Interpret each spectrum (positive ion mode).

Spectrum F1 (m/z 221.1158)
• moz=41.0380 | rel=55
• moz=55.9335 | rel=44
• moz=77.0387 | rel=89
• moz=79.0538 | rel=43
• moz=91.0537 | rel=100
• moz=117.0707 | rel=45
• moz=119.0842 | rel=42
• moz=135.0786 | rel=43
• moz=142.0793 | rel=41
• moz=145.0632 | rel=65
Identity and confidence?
C13H17O3+; most likely C13H16O3 as [M+H]+. No structure assigned. Estimated probability 0.97. Observed at 5.0 min.
Peak assignments: m/z 117.0707 C9H9+; m/z 91.0537 C7H7+; m/z 79.0538 C6H7+; m/z 77.0387 C6H5+; m/z 41.0380 C3H5+
Chance of each structure for C13H16O3 [M+H]+: 0.09 1-Oxo-ibuprofen, CC(C)C(=O)c1ccc(C(C)C(=O)O)cc1; 0.03 5-(4-methoxy-3-methylphenyl)-5-methyloxolan-2-one, COc1ccc(C2(C)CCC(=O)O2)cc1C; 0.88 none of these

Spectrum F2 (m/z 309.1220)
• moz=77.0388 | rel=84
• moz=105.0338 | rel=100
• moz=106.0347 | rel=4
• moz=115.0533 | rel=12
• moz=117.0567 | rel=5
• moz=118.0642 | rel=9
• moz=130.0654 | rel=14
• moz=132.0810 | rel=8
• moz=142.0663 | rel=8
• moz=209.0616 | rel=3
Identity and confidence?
C18H17N2O3+; most likely C18H16N2O3 as [M+H]+. No structure assigned. Estimated probability 0.99. Observed at 5.0 min.
Peak assignments: m/z 132.0810 C9H10N+; m/z 130.0654 C9H8N+; m/z 118.0642 C8H8N+; m/z 115.0533 C9H7+; m/z 105.0338 C7H5O+; m/z 77.0388 C6H5+
Chance of each structure for C18H16N2O3 [M+H]+: 0.18 N-Benzoyl-L-Tryptophan, O=C(NC(Cc1c[nH]c2ccccc12)C(=O)O)c1ccccc1; 0.82 none of these

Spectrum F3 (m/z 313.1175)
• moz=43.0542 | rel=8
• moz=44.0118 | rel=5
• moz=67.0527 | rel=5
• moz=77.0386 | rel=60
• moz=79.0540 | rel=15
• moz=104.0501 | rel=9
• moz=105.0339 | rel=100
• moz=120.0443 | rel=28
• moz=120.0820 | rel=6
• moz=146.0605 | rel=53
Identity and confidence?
C17H17N2O4+; most likely C17H16N2O4 as [M+H]+. No structure assigned. Estimated probability 0.97. Observed at 5.1 min.
Peak assignments: m/z 146.0605 C9H8NO+; m/z 120.0443 C7H6NO+; m/z 105.0339 C7H5O+; m/z 104.0501 C7H6N+; m/z 79.0540 C6H7+; m/z 77.0386 C6H5+; m/z 43.0542 C3H7+
Chance of each structure for C17H16N2O4 [M+H]+: 0.12 Nc1ccccc1C(=O)CC(NC(=O)c1ccccc1)C(=O)O (in silico); 0.88 none of these

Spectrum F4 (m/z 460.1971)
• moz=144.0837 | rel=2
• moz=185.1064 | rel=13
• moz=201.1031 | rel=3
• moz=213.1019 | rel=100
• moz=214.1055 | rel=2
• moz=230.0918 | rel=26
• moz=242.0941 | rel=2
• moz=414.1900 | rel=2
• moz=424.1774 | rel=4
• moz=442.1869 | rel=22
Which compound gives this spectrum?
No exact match. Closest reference: Fumiquinazoline a, CC1NC2N(C1=O)c1ccccc1C2(O)CC1C(=O)NC(C)c2nc3ccccc3c(=O)n21 ([M+H]+ 446.1823), shifted by +14.0157 (+CH2). So [M+H]+ of C25H25N5O4. Probably one more CH2 (methylated form or homolog); the site is not known. The link is tentative. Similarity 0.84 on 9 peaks. Observed at 5.1 min.
Peak assignments: m/z 442.1869 C25H24N5O3+ loss of H2O; m/z 424.1774 C25H22N5O2+ loss of 2 H2O; m/z 414.1900 C24H24N5O2+ loss of CH2O2; m/z 230.0918 C12H12N3O2+; m/z 213.1019 C13H13N2O+; m/z 201.1031 C12H13N2O+; m/z 185.1064 C12H13N2+

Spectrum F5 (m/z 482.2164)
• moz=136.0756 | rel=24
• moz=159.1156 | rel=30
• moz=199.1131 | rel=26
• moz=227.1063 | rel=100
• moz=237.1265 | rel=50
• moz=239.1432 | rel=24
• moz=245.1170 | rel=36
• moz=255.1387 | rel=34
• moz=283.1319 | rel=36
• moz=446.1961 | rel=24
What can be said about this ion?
C27H32NO7+; most likely C27H31NO7 as [M+H]+. No structure assigned. Estimated probability 0.87. Observed at 5.1 min.
Peak assignments: m/z 446.1961 C27H28NO5+ loss of 2 H2O; m/z 283.1319 C18H19O3+; m/z 255.1387 C17H19O2+; m/z 245.1170 C15H17O3+; m/z 239.1432 C17H19O+; m/z 237.1265 C17H17O+; m/z 227.1063 C15H15O2+; m/z 159.1156 C12H15+; m/z 136.0756 C8H10NO+

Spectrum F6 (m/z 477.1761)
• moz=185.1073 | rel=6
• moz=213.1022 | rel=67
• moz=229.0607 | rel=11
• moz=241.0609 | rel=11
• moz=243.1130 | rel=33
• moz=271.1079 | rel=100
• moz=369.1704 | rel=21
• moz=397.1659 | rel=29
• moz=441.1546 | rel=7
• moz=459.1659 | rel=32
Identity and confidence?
C25H25N4O6+; most likely C25H24N4O6 as [M+H]+. No structure assigned. Class: Carboxylic acids and derivatives. Estimated probability 0.99. Observed at 5.1 min.
Peak assignments: m/z 459.1659 C25H23N4O5+ loss of H2O; m/z 441.1546 C25H21N4O4+ loss of 2 H2O; m/z 271.1079 C15H15N2O3+; m/z 243.1130 C14H15N2O2+; m/z 241.0609 C13H9N2O3+; m/z 229.0607 C12H9N2O3+; m/z 213.1022 C13H13N2O+; m/z 185.1073 C12H13N2+
Chance of each structure for C25H24N4O6 [M+H]+: 0.23 CC(=O)c1nc2ccccc2c(=O)n1C(CC1(O)c2ccccc2N2C(=O)C(C)(C)NC21)C(=O)O; 0.77 none of these

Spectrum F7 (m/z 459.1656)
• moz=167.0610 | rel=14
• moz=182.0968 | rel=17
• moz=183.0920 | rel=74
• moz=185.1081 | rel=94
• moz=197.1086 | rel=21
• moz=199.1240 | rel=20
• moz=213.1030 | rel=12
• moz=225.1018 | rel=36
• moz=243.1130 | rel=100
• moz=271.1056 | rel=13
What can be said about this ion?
Tentative composition C25H23N4O5+. Estimated probability 0.74. Co-elutes with F6, which gives this ion as a fragment: possibly formed in the source. Observed at 5.2 min.
Peak assignments: m/z 243.1130 C14H15N2O2+; m/z 225.1018 C14H13N2O+; m/z 213.1030 C13H13N2O+; m/z 199.1240 C13H15N2+; m/z 185.1081 C12H13N2+; m/z 183.0920 C12H11N2+; m/z 182.0968 C13H12N+; m/z 167.0610 C11H7N2+

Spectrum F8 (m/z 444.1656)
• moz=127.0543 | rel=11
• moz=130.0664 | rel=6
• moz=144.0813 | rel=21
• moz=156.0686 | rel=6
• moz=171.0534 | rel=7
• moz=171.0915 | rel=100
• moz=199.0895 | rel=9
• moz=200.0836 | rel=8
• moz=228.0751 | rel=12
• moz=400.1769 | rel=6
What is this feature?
C24H22N5O4+; most likely C24H21N5O4 as [M+H]+. No structure assigned. Estimated probability 0.95. Observed at 5.3 min.
Peak assignments: m/z 400.1769 C23H22N5O2+ loss of CO2; m/z 228.0751 C12H10N3O2+; m/z 171.0915 C11H11N2+; m/z 144.0813 C10H10N+; m/z 127.0543 C10H7+
Chance of each structure for C24H21N5O4 [M+H]+: 0.25 BRD-K35234321-001-01-9, CC1C(=O)N2c3ccccc3C3(O)CC4C(=O)NC(C)(c5nc6ccccc6c(=O)n54)N1C23; 0.03 Fumiquinazoline, CC1NC2N(C1=O)c1ccccc1C21CC2C(=O)NC(C)(O1)c1nc3ccccc3c(=O)n12; 0.03 CC1NC2N(C1=O)c1ccccc1C21CC2c3nc4ccccc4c(=O)n3C(O1)C(=O)N2C; 0.69 none of these

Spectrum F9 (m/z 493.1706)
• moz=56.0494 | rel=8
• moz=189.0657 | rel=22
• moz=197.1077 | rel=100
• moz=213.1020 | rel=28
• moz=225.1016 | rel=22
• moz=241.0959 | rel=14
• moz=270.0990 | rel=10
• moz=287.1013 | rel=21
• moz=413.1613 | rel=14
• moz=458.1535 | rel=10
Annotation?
C25H25N4O7+; most likely C25H24N4O7 as [M+H]+. No structure assigned. Estimated probability 0.94. Observed at 5.4 min.
Peak assignments: m/z 287.1013 C15H15N2O4+; m/z 241.0959 C14H13N2O2+; m/z 225.1016 C14H13N2O+; m/z 213.1020 C13H13N2O+; m/z 197.1077 C13H13N2+; m/z 189.0657 C10H9N2O2+; m/z 56.0494 C3H6N+
Chance of each structure for C25H24N4O7 [M+H]+: 0.13 CC(=O)OC1(CC(C(=O)O)n2cnc3ccccc3c2=O)c2ccccc2N2C(=O)C(C)(C)N(O)C21 (in silico); 0.05 CC(=O)ON1C2N(C(=O)C1(C)C)c1ccccc1C2(O)CC(C(=O)O)n1cnc2ccccc2c1=O (in silico); 0.82 none of these

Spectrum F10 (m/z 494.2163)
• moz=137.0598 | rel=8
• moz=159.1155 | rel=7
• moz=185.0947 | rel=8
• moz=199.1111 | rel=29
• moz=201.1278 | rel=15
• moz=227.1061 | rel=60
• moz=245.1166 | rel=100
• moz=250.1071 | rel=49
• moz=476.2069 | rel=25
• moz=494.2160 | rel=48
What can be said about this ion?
Tentative composition C28H32NO7+. Estimated probability 0.79. Observed at 5.4 min.
Peak assignments: m/z 494.2160 C28H32NO7+ (precursor); m/z 476.2069 C28H30NO6+ loss of H2O; m/z 250.1071 C13H16NO4+; m/z 245.1166 C15H17O3+; m/z 227.1061 C15H15O2+; m/z 201.1278 C14H17O+; m/z 199.1111 C14H15O+; m/z 185.0947 C13H13O+; m/z 137.0598 C8H9O2+

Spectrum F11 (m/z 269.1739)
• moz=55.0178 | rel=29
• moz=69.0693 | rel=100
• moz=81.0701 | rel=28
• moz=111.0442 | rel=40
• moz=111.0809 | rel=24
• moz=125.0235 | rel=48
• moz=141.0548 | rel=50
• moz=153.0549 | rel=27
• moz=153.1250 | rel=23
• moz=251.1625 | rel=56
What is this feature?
The ion is C15H25O4+. Estimated probability 1.00. Observed at 5.7 min.
Peak assignments: m/z 251.1625 C15H23O3+ loss of H2O; m/z 153.0549 C8H9O3+; m/z 141.0548 C7H9O3+; m/z 125.0235 C6H5O3+; m/z 111.0809 C7H11O+; m/z 111.0442 C6H7O2+; m/z 81.0701 C6H9+; m/z 69.0693 C5H9+; m/z 55.0178 C3H3O+

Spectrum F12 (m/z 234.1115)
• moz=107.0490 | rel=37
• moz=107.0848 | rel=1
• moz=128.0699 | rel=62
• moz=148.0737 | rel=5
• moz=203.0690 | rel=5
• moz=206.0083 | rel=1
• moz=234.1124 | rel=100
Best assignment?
The ion is C13H16NO3+. Estimated probability 0.99. Observed at 6.0 min.
Peak assignments: m/z 234.1124 C13H16NO3+ (precursor); m/z 203.0690 C12H11O3+ loss of CH5N; m/z 128.0699 C6H10NO2+; m/z 107.0490 C7H7O+

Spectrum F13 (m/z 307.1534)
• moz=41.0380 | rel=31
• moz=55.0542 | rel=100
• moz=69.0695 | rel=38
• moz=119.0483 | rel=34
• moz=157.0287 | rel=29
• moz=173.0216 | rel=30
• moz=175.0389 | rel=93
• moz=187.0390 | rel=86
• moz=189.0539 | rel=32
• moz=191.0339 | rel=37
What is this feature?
C17H23O5+; most likely C17H22O5 as [M+H]+. No structure assigned. Estimated probability 0.93. Observed at 6.2 min.
Peak assignments: m/z 191.0339 C10H7O4+; m/z 189.0539 C11H9O3+; m/z 175.0389 C10H7O3+; m/z 119.0483 C8H7O+; m/z 69.0695 C5H9+; m/z 55.0542 C4H7+; m/z 41.0380 C3H5+
Chance of each structure for C17H22O5 [M+H]+: 0.15 CCCCCCCC1CC2=CC(=O)C(C(=O)O)=C(O)C2=CO1; 0.85 none of these

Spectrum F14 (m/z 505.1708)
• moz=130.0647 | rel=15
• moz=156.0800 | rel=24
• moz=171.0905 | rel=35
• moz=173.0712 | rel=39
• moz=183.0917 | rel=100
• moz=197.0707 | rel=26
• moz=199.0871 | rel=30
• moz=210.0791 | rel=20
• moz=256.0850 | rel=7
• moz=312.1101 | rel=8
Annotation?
C26H25N4O7+; most likely C26H24N4O7 as [M+H]+. No structure assigned. Estimated probability 0.90. Observed at 6.4 min.
Peak assignments: m/z 256.0850 C17H10N3+; m/z 210.0791 C13H10N2O+•; m/z 199.0871 C12H11N2O+; m/z 197.0707 C12H9N2O+; m/z 183.0917 C12H11N2+; m/z 173.0712 C10H9N2O+; m/z 171.0905 C11H11N2+; m/z 156.0800 C11H10N+; m/z 130.0647 C9H8N+
Chance of each structure for C26H24N4O7 [M+H]+: 0.18 Tryptoquialanine B, CC(=O)OC(C)c1nc2ccccc2c(=O)n1C1CC2(OC1=O)c1ccccc1N1C(=O)C(C)N(O)C12; 0.08 CC(=O)ON1C(C)C(=O)N2c3ccccc3C3(CC(n4c(C(C)O)nc5ccccc5c4=O)C(=O)O3)C21 (in silico); 0.74 none of these

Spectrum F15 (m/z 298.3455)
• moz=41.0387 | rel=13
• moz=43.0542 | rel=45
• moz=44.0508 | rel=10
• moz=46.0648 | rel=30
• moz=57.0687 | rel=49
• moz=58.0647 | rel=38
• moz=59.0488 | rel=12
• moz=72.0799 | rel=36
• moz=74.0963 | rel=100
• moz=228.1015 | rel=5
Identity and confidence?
The ion is C20H44N+. Estimated probability 1.00. Observed at 8.1 min.
Peak assignments: m/z 74.0963 C4H12N+; m/z 72.0799 C4H10N+; m/z 58.0647 C3H8N+; m/z 46.0648 C2H8N+; m/z 43.0542 C3H7+; m/z 41.0387 C3H5+

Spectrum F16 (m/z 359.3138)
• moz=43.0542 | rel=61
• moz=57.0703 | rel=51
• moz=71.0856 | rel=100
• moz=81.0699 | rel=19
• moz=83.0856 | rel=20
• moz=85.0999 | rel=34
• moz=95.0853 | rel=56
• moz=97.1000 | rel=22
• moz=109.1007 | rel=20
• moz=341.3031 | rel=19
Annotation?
Tentative: MG 18:0 (C21H42O4, [M+H]+). Observed at 9.1 min.
Peak assignments: m/z 341.3031 C21H41O3+ loss of H2O; m/z 109.1007 C8H13+; m/z 95.0853 C7H11+; m/z 83.0856 C6H11+; m/z 81.0699 C6H9+; m/z 71.0856 C5H11+; m/z 57.0703 C4H9+

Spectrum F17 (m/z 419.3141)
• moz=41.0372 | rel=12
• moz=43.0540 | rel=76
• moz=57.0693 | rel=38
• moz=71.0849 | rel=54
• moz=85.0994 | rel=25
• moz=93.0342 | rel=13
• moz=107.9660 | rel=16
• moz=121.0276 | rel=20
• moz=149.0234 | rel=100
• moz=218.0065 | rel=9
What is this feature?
C26H43O4+; most likely C26H42O4 as [M+H]+. No structure assigned. Class: Benzene and substituted derivatives. Estimated probability 0.99. Observed at 10.2 min.
Peak assignments: m/z 149.0234 C8H5O3+; m/z 121.0276 C7H5O2+; m/z 93.0342 C6H5O+; m/z 71.0849 C5H11+; m/z 57.0693 C4H9+; m/z 43.0540 C3H7+
Chance of each structure for C26H42O4 [M+H]+: 0.30 Diisononyl phthalate, CC(C)CCCCCCOC(=O)c1ccccc1C(=O)OCCCCCCC(C)C; 0.08 Bis(3,5,5-trimethylhexyl) phthalate, CC(CCOC(=O)c1ccccc1C(=O)OCCC(C)CC(C)(C)C)CC(C)(C)C; 0.62 none of these

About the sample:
Organism: Penicillium atrosanguineum
Mass spectrometer: 6545 Q-TOF LC/MS
Preparation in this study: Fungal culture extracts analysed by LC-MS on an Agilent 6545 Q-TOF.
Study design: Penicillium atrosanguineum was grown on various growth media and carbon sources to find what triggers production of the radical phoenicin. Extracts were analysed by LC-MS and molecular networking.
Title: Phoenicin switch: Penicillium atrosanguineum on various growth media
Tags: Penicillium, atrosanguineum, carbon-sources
